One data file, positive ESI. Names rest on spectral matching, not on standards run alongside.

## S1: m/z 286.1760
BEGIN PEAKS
84.081	22 <C5H10N+>
86.097	25 <C5H12N+>
116.071	67 <C5H10NO2+ loss of C8H14N2O2>
123.092	27 <C7H11N2+ loss of C6H13NO4>
143.118	19 <C7H15N2O+ loss of C6H9NO3>
169.134	100 <C9H17N2O+ loss of C4H7NO3>
173.092	18 <C7H13N2O3+ loss of C6H11NO>
187.108	68 <C8H15N2O3+ loss of C5H9NO>
197.128	41 <C10H17N2O2+ loss of C3H7NO2>
286.175	21 <C13H24N3O4+ (precursor)>
END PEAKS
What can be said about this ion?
C13H24N3O4+; most likely C13H23N3O4 as [M+H]+. No structure assigned. Confidence 0.99. Retention time: 1.0 min.

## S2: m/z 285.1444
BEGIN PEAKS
86.097	3
110.072	5
156.077	2
195.113	2 <C10H15N2O2+ loss of C3H6O3>
197.092	33 <C9H13N2O3+ loss of C4H8O2>
226.131	14 <C11H18N2O3+•>
239.102	3 <C11H15N2O4+ loss of C2H6O>
241.082	19 <C10H13N2O5+ loss of C3H8>
270.121	16 <C12H18N2O5+•>
285.144	100 <C13H21N2O5+ (precursor)>
END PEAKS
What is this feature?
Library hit: Palythene; C13H20N2O5; [M+H]+; CC=CNC1=C(OC)C(=NCC(=O)O)CC(O)(CO)C1. Alternative with the same formula: CCC=NC1=C(OC)C(=NCC(=O)O)CC(O)(CO)C1. Belongs to Organic acids and derivatives / Carboxylic acids and derivatives. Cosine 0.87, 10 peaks. Retention time: 1.0 min.

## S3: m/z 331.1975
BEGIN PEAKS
84.081	38 <C5H10N+>
86.097	31 <C5H12N+>
129.102	100 <C6H13N2O+>
130.050	22 <C5H8NO3+>
143.118	12 <C7H15N2O+ loss of C7H12N2O4>
147.076	33
157.134	16 <C8H17N2O+ loss of C6H10N2O4>
161.092	8 <C6H13N2O3+ loss of C8H14N2O2>
171.113	7 <C8H15N2O2+ loss of C6H12N2O3>
200.139	13 <C9H18N3O2+ loss of C5H9NO3>
END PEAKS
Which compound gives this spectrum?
C14H27N4O5+; most likely C14H26N4O5 as [M+H]+. No structure assigned. Confidence 0.96. Retention time: 1.1 min.

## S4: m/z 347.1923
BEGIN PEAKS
84.081	19 <C5H10N+>
86.097	100 <C5H12N+>
129.102	43 <C6H13N2O+>
130.050	17 <C5H8NO3+>
147.076	23
157.134	63 <C8H17N2O+ loss of C6H10N2O5>
163.071	14 <C5H11N2O4+ loss of C9H16N2O2>
173.129	23 <C8H17N2O2+ loss of C6H10N2O4>
185.128	18 <C9H17N2O2+ loss of C5H10N2O4>
187.144	13 <C9H19N2O2+ loss of C5H8N2O4>
END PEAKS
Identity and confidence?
C14H27N4O6+; most likely C14H26N4O6 as [M+H]+. No structure assigned. Class: Polypeptides. Confidence 1.00. Retention time: 1.1 min.

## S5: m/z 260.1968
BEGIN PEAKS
84.081	45 <C5H10N+ loss of C7H16N2O3>
86.097	100 <C5H12N+ loss of C7H14N2O3>
115.087	15 <C5H11N2O+ loss of C7H15NO2>
129.102	29 <C6H13N2O+ loss of C6H13NO2>
130.086	18 <C6H12NO2+ loss of C6H14N2O>
143.118	45 <C7H15N2O+ loss of C5H11NO2>
147.113	27 <C6H15N2O2+ loss of C6H11NO>
157.134	47 <C8H17N2O+ loss of C4H9NO2>
171.113	15 <C8H15N2O2+ loss of C4H11NO>
260.197	16 <C12H26N3O3+ (precursor)>
END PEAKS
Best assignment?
C12H26N3O3+; most likely C12H25N3O3 as [M+H]+. No structure assigned. Confidence 0.95. Retention time: 1.1 min.
Candidates for C12H25N3O3 [M+H]+, with the chance of each: leucyllysine, CC(C)CC(N)C(=O)NC(CCCCN)C(=O)O: 13%; isoleucyl-lysine, CCC(C)C(N)C(=O)NC(CCCCN)C(=O)O: 4%; something else: 83%

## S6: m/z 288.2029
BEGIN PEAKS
84.081	22 <C5H10N+>
86.097	98 <C5H12N+>
129.102	16 <C6H13N2O+ loss of C6H13N3O2>
171.149	100 <C9H19N2O+ loss of C3H7N3O2>
175.119	29 <C6H15N4O2+ loss of C6H11NO>
185.165	50 <C10H21N2O+ loss of C2H5N3O2>
189.123	17 <C8H17N2O3+ loss of C4H9N3>
199.144	35 <C10H19N2O2+ loss of C2H7N3O>
213.160	16 <C11H21N2O2+ loss of CH5N3O>
288.203	64 <C12H26N5O3+ (precursor)>
END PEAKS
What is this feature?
C12H26N5O3+; most likely C12H25N5O3 as [M+H]+. No structure assigned. Class: Carboxylic acids and derivatives. Confidence 0.98. Retention time: 1.1 min.

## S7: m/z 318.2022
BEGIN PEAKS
86.097	100 <C5H12N+>
157.134	59 <C8H17N2O+ loss of C6H11NO4>
171.149	61 <C9H19N2O+ loss of C5H9NO4>
185.129	14 <C9H17N2O2+ loss of C5H11NO3>
185.165	30 <C10H21N2O+ loss of C4H7NO4>
199.144	22 <C10H19N2O2+ loss of C4H9NO3>
201.123	9 <C9H17N2O3+ loss of C5H11NO2>
213.160	9 <C11H21N2O2+ loss of C3H7NO3>
245.113	10 <C10H17N2O5+ loss of C4H11N>
246.116	26
END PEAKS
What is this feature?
C14H28N3O5+; most likely C14H27N3O5 as [M+H]+. No structure assigned. Confidence 0.99. Retention time: 1.1 min.

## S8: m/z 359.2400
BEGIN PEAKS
84.045	16 <C4H6NO+>
84.081	19 <C5H10N+>
86.097	71 <C5H12N+>
129.102	20 <C6H13N2O+>
130.050	60 <C5H8NO3+>
147.076	100
185.165	39 <C10H21N2O+ loss of C5H10N4O3>
213.160	11 <C11H21N2O2+ loss of C4H10N4O2>
246.154	21
359.239	56 <C15H31N6O4+ (precursor)>
END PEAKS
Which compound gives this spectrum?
C15H31N6O4+; most likely C15H30N6O4 as [M+H]+. No structure assigned. Class: Polypeptides. Confidence 0.92. Retention time: 1.1 min.

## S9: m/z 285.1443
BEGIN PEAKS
84.081	1
86.097	1
110.072	2
195.113	2 <C10H15N2O2+ loss of C3H6O3>
197.092	33 <C9H13N2O3+ loss of C4H8O2>
226.131	15 <C11H18N2O3+•>
239.103	2 <C11H15N2O4+ loss of C2H6O>
241.082	20 <C10H13N2O5+ loss of C3H8>
270.121	17 <C12H18N2O5+•>
285.144	100 <C13H21N2O5+ (precursor)>
END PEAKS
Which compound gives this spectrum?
Neutral formula C13H20N2O5 ([M+H]+); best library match Palythene, SMILES CC=CNC1=C(OC)C(=NCC(=O)O)CC(O)(CO)C1. Alternative with the same formula: CCC=NC1=C(OC)C(=NCC(=O)O)CC(O)(CO)C1. (Organic acids and derivatives > Carboxylic acids and derivatives). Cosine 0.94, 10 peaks. Retention time: 1.1 min.

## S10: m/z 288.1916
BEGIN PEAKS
84.081	11 <C5H10N+>
86.097	69 <C5H12N+>
129.102	9 <C6H13N2O+ loss of C7H13NO3>
171.149	100 <C9H19N2O+ loss of C4H7NO3>
175.107	7 <C7H15N2O3+ loss of C6H11NO>
175.119	8
185.165	37 <C10H21N2O+ loss of C3H5NO3>
189.123	16 <C8H17N2O3+ loss of C5H9NO>
199.144	37 <C10H19N2O2+ loss of C3H7NO2>
213.160	12 <C11H21N2O2+ loss of C2H5NO2>
END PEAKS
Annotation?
C13H26N3O4+; most likely C13H25N3O4 as [M+H]+. No structure assigned. Class: Polypeptides. Confidence 1.00. Retention time: 1.1 min.

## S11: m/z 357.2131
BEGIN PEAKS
84.081	46 <C5H10N+>
86.097	22 <C5H12N+>
129.102	84 <C6H13N2O+>
141.102	19 <C7H13N2O+>
169.097	19 <C8H13N2O2+ loss of C8H16N2O3>
169.134	100 <C9H17N2O+ loss of C7H12N2O4>
187.108	30 <C8H15N2O3+ loss of C8H14N2O2>
197.128	51 <C10H17N2O2+ loss of C6H12N2O3>
229.154	30 <C11H21N2O3+ loss of C5H8N2O2>
357.212	21 <C16H29N4O5+ (precursor)>
END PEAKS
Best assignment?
C16H29N4O5+; most likely C16H28N4O5 as [M+H]+. No structure assigned. Confidence 0.93. Retention time: 1.2 min.

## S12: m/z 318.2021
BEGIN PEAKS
86.097	100 <C5H12N+>
157.134	18 <C8H17N2O+ loss of C6H11NO4>
171.149	9 <C9H19N2O+ loss of C5H9NO4>
185.129	6 <C9H17N2O2+ loss of C5H11NO3>
185.165	54 <C10H21N2O+ loss of C4H7NO4>
201.123	5 <C9H17N2O3+ loss of C5H11NO2>
205.082	4 <C7H13N2O5+ loss of C7H15N>
213.160	18 <C11H21N2O2+ loss of C3H7NO3>
245.113	8 <C10H17N2O5+ loss of C4H11N>
246.116	21
END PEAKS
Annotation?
C14H28N3O5+; most likely C14H27N3O5 as [M+H]+. No structure assigned. Confidence 1.00. Retention time: 1.2 min.

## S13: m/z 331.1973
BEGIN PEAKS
84.045	14 <C4H6NO+>
84.081	45 <C5H10N+>
86.097	97 <C5H12N+>
129.102	100 <C6H13N2O+>
130.050	23 <C5H8NO3+>
143.118	22 <C7H15N2O+ loss of C7H12N2O4>
147.076	45
157.134	38 <C8H17N2O+ loss of C6H10N2O4>
185.128	20 <C9H17N2O2+ loss of C5H10N2O3>
189.123	14 <C8H17N2O3+ loss of C6H10N2O2>
END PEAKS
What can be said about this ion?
C14H27N4O5+; most likely C14H26N4O5 as [M+H]+. No structure assigned. Confidence 0.99. Retention time: 1.2 min.

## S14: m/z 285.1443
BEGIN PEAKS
138.055	1 <C7H8NO2+ loss of C6H13NO3>
195.113	2 <C10H15N2O2+ loss of C3H6O3>
197.092	33 <C9H13N2O3+ loss of C4H8O2>
226.131	15 <C11H18N2O3+•>
239.102	2 <C11H15N2O4+ loss of C2H6O>
241.082	20 <C10H13N2O5+ loss of C3H8>
245.113	1
267.134	1 <C13H19N2O4+ loss of H2O>
270.121	16 <C12H18N2O5+•>
285.144	100 <C13H21N2O5+ (precursor)>
END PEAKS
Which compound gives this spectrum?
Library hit: Palythene; C13H20N2O5; [M+H]+; CC=CNC1=C(OC)C(=NCC(=O)O)CC(O)(CO)C1. Alternative with the same formula: CCC=NC1=C(OC)C(=NCC(=O)O)CC(O)(CO)C1. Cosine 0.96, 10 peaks. Retention time: 1.2 min.

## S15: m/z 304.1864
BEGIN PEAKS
86.097	100 <C5H12N+>
120.066	9 <C4H10NO3+ loss of C9H16N2O2>
143.118	18 <C7H15N2O+ loss of C6H11NO4>
157.134	56 <C8H17N2O+ loss of C5H9NO4>
173.092	17 <C7H13N2O3+ loss of C6H13NO2>
185.128	20 <C9H17N2O2+ loss of C4H9NO3>
187.144	42 <C9H19N2O2+ loss of C4H7NO3>
191.103	8 <C7H15N2O4+ loss of C6H11NO>
215.139	15 <C10H19N2O3+ loss of C3H7NO2>
286.176	11 <C13H24N3O4+ loss of H2O>
END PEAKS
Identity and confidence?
C13H26N3O5+; most likely C13H25N3O5 as [M+H]+. No structure assigned. Confidence 1.00. Retention time: 1.2 min.
Candidates for C13H25N3O5 [M+H]+, with the chance of each: Leu-Ala-Thr, CC(C)CC(N)C(=O)NC(C)C(=O)NC(C(=O)O)C(C)O: 11%; something else: 89%

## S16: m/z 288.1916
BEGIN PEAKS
84.081	6 <C5H10N+>
86.097	54 <C5H12N+>
129.102	5 <C6H13N2O+ loss of C7H13NO3>
171.149	100 <C9H19N2O+ loss of C4H7NO3>
175.108	7 <C7H15N2O3+ loss of C6H11NO>
175.120	3
185.165	32 <C10H21N2O+ loss of C3H5NO3>
189.123	17 <C8H17N2O3+ loss of C5H9NO>
199.144	35 <C10H19N2O2+ loss of C3H7NO2>
213.160	10 <C11H21N2O2+ loss of C2H5NO2>
END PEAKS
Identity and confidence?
C13H26N3O4+; most likely C13H25N3O4 as [M+H]+. No structure assigned. Class: Polypeptides. Confidence 1.00. Retention time: 1.2 min.

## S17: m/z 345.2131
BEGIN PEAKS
84.081	22 <C5H10N+>
86.097	100 <C5H12N+>
129.102	26 <C6H13N2O+>
133.061	32 <C4H9N2O3+>
157.134	18 <C8H17N2O+ loss of C7H12N2O4>
161.092	16 <C6H13N2O3+ loss of C9H16N2O2>
185.129	16 <C9H17N2O2+ loss of C6H12N2O3>
185.165	69 <C10H21N2O+ loss of C5H8N2O4>
213.160	25 <C11H21N2O2+ loss of C4H8N2O3>
246.144	9 <C10H20N3O4+ loss of C5H9NO>
END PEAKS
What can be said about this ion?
C15H29N4O5+; most likely C15H28N4O5 as [M+H]+. No structure assigned. Class: Polypeptides. Confidence 0.96. Retention time: 1.3 min.

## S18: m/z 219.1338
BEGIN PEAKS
84.081	7
86.097	90 <C5H12N+ loss of C4H7NO4>
87.056	9 <C3H7N2O+ loss of C6H12O3>
97.065	5
120.081	11
128.107	8
132.102	100 <C6H14NO2+ loss of C3H5NO2>
173.129	78 <C8H17N2O2+ loss of CH2O2>
201.123	10 <C9H17N2O3+ loss of H2O>
219.134	15 <C9H19N2O4+ (precursor)>
END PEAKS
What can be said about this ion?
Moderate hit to Serylleucine, C(=O)(O)C(CC(C)C)NC(=O)C(N)CO; C9H18N2O4 as [M+H]+. The formula is firmer than the structure. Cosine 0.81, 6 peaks. Retention time: 1.3 min.

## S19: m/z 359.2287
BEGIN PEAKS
84.045	18 <C4H6NO+>
84.081	30 <C5H10N+>
86.097	70 <C5H12N+>
129.102	37 <C6H13N2O+>
130.050	63 <C5H8NO3+>
147.076	100
185.165	42 <C10H21N2O+ loss of C6H10N2O4>
211.119	12 <C9H15N4O2+ loss of C7H16O3>
246.156	39
246.181	16 <C11H24N3O3+ loss of C5H7NO2>
END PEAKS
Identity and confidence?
C16H31N4O5+; most likely C16H30N4O5 as [M+H]+. No structure assigned. Class: Polypeptides. Confidence 0.97. Retention time: 1.3 min.

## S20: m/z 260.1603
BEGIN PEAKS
84.045	11 <C4H6NO+ loss of C7H16N2O3>
84.081	14 <C5H10N+ loss of C6H12N2O4>
86.097	100 <C5H12N+ loss of C6H10N2O4>
129.102	11 <C6H13N2O+ loss of C5H9NO3>
143.118	37 <C7H15N2O+ loss of C4H7NO3>
157.134	59 <C8H17N2O+ loss of C3H5NO3>
185.128	14 <C9H17N2O2+ loss of C2H5NO2>
197.128	18 <C10H17N2O2+ loss of CH5NO2>
242.150	29 <C11H20N3O3+ loss of H2O>
243.134	10 <C11H19N2O4+ loss of NH3>
END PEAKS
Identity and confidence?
C11H22N3O4+; most likely C11H21N3O4 as [M+H]+. No structure assigned. Class: Carboxylic acids and derivatives. Confidence 1.00. Retention time: 1.3 min.

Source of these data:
Source given for the study: environmental samples
Acquired on: Q Exactive
Sample: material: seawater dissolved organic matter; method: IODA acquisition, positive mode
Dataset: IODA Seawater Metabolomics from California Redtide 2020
